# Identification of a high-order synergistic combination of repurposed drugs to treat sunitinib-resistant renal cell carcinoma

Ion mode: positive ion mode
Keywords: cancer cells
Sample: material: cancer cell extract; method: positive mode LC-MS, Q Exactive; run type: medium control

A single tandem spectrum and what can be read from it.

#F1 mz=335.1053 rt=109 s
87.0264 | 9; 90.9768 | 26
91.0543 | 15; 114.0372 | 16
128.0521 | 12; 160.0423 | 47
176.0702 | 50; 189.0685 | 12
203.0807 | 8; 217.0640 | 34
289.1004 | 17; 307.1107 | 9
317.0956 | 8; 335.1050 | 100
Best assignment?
Formula C16H18N2O4S, ion [M+H]+. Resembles Penicillin G (CC1(C)SC2C(NC(=O)Cc3ccccc3)C(=O)N2C1C(=O)O) but not peak for peak; possibly an isomer. (Organic acids and derivatives / Carboxylic acids and derivatives).
Peaks:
m/z 335.1050 C16H19N2O4S+ (precursor)
m/z 317.0956 C16H17N2O3S+ loss of H2O
m/z 289.1004 C15H17N2O2S+ loss of CH2O2
m/z 217.0640 C8H13N2O3S+
m/z 203.0807 C11H11N2O2+
m/z 189.0685 C7H13N2O2S+
m/z 176.0702 C10H10NO2+
m/z 160.0423 C6H10NO2S+
m/z 128.0521 C6H10NS+
m/z 114.0372 C5H8NS+
m/z 91.0543 C7H7+
m/z 87.0264 C4H7S+
